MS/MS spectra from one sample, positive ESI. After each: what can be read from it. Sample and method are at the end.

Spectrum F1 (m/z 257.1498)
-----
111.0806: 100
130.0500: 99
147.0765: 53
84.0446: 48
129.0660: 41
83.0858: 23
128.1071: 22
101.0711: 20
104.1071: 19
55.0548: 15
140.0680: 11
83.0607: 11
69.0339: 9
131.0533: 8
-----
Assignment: The ion is C12H21N2O4+. Likely class: Carboxylic acids and derivatives. Confidence 1.00. Observed at 1.1 min.
Peak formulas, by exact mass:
55.0548 C4H7+
69.0339 C4H5O+
83.0607 C4H7N2+
83.0858 C6H11+
84.0446 C4H6NO+
101.0711 C4H9N2O+
104.1071 C5H14NO+
111.0806 C7H11O+
128.1071 C7H14NO+
129.0660 C5H9N2O2+
130.0500 C5H8NO3+
147.0765 C5H11N2O3+

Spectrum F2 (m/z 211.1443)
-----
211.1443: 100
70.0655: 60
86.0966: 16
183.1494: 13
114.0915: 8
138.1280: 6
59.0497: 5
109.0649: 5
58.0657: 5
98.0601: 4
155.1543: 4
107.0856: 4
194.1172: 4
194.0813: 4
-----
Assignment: Tentative: Cyclo(proline-leucine) (C11H18N2O2, [M+H]+), C(C)(C)CC1NC(=O)C2CCCN2C1=O, or a close isomer. Compound class: Carboxylic acids and derivatives. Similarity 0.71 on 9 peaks. Observed at 1.3 min.
Peak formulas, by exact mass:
70.0655 C4H8N+
86.0966 C5H12N+
98.0601 C5H8NO+
114.0915 C6H12NO+ (C5H7NO lost)
138.1280 C9H16N+ (C2H3NO2 lost)
155.1543 C9H19N2+ (C2O2 lost)
183.1494 C10H19N2O+ (CO lost)
194.1172 C11H16NO2+ (NH3 lost)
211.1443 C11H19N2O2+ (precursor)

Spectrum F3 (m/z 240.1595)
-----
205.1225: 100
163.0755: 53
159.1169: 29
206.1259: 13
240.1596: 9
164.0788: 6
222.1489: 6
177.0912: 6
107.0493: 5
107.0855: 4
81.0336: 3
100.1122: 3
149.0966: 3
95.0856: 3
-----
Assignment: The ion is C13H22NO3+. Likely class: Phenylpropanoic acids. Confidence 1.00. Observed at 3.2 min.
Peak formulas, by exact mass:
107.0493 C7H7O+
107.0855 C8H11+
159.1169 C12H15+ (CH7NO3 lost)
163.0755 C10H11O2+ (C3H11NO lost)
177.0912 C11H13O2+ (C2H9NO lost)
205.1225 C13H17O2+ (H2O + NH3 lost)
222.1489 C13H20NO2+ (H2O lost)
240.1596 C13H22NO3+ (precursor)

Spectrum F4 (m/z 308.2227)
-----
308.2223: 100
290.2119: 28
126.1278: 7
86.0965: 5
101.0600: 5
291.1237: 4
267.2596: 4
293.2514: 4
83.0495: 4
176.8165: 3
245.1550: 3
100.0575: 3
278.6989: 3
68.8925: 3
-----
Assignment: The ion is C18H30NO3+. Confidence 0.97. Observed at 3.3 min.
Peak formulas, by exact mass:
83.0495 C5H7O+
86.0965 C5H12N+
101.0600 C5H9O2+
126.1278 C8H16N+
290.2119 C18H28NO2+ (H2O lost)
308.2223 C18H30NO3+ (precursor)
Chance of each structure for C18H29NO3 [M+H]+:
O=C(O)CC1(CN2CC3(CCCCC3)CC2=O)CCCCC1: 0.13
something else: 0.87

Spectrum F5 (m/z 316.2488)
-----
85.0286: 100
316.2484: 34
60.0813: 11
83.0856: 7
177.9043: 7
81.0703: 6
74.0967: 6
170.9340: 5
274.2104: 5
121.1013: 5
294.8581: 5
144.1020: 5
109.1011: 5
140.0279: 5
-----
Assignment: The ion is C17H34NO4+. Likely class: Fatty Acyls. Confidence 1.00. Observed at 3.8 min.
Peak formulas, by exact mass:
60.0813 C3H10N+
74.0967 C4H12N+
81.0703 C6H9+
83.0856 C6H11+
85.0286 C4H5O2+
109.1011 C8H13+
121.1013 C9H13+
144.1020 C7H14NO2+
316.2484 C17H34NO4+ (precursor)

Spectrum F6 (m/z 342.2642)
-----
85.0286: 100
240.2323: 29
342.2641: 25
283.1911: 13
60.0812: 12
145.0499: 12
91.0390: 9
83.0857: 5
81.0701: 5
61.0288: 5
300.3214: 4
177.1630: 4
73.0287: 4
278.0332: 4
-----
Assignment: CAR 12:1, C19H35NO4, [M+H]+; acylcarnitine by its class-specific fragments. Observed at 4.1 min.
Peak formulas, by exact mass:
60.0812 C3H10N+
61.0288 C2H5O2+
73.0287 C3H5O2+
81.0701 C6H9+
83.0857 C6H11+
85.0286 C4H5O2+
91.0390 C3H7O3+
145.0499 C6H9O4+
177.1630 C13H21+
240.2323 C15H30NO+
283.1911 C16H27O4+ (C3H9N lost)
342.2641 C19H36NO4+ (precursor)

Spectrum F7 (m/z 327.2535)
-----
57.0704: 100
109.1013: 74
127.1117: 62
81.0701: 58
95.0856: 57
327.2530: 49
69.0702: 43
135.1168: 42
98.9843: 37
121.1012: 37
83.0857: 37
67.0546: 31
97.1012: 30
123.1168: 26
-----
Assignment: The ion is C19H35O4+. Confidence 1.00. Observed at 4.9 min.
Peak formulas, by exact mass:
57.0704 C4H9+
67.0546 C5H7+
69.0702 C5H9+
81.0701 C6H9+
83.0857 C6H11+
95.0856 C7H11+
97.1012 C7H13+
109.1013 C8H13+
121.1012 C9H13+
123.1168 C9H15+
127.1117 C8H15O+
135.1168 C10H15+
327.2530 C19H35O4+ (precursor)

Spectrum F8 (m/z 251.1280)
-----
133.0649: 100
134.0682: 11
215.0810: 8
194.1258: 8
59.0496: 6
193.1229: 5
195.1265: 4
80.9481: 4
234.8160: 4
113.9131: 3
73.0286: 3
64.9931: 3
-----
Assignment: C14H19O4+; most likely C14H18O4 as [M+H]+. No structure assigned. Likely class: Benzene and substituted derivatives. Confidence 0.95. Observed at 5.2 min.
Peak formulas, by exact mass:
59.0496 C3H7O+
133.0649 C9H9O+
193.1229 C12H17O2+ (C2H2O2 lost)

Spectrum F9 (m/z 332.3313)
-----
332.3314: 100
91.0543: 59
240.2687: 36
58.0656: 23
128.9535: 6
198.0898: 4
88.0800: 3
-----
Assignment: The ion is C23H42N+. Likely class: Benzene and substituted derivatives. Confidence 1.00. Observed at 5.4 min.
Peak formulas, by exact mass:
58.0656 C3H8N+
91.0543 C7H7+
240.2687 C16H34N+ (C7H8 lost)
332.3314 C23H42N+ (precursor)

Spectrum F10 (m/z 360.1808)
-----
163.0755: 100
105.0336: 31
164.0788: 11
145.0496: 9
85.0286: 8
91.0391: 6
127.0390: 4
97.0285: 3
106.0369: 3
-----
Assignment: The ion is C20H26NO5+. Likely class: Benzene and substituted derivatives. Confidence 0.92. Observed at 5.5 min.
Peak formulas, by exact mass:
85.0286 C4H5O2+
91.0391 C3H7O3+
105.0336 C7H5O+
127.0390 C6H7O3+
145.0496 C6H9O4+
163.0755 C10H11O2+

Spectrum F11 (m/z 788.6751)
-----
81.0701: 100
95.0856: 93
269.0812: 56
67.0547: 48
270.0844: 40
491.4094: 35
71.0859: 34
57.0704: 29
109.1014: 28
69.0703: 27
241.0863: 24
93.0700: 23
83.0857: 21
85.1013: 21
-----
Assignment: The ion is C47H91NNaO6+. Another ion of the same compound would help confirm this. Confidence 0.94. Observed at 7.5 min.
Peak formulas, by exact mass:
57.0704 C4H9+
67.0547 C5H7+
69.0703 C5H9+
71.0859 C5H11+
81.0701 C6H9+
83.0857 C6H11+
85.1013 C6H13+
93.0700 C7H9+
95.0856 C7H11+
109.1014 C8H13+
491.4094 C31H55O4+

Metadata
Species: Homo sapiens
Instrument: Q Exactive
Material: human milk
Repository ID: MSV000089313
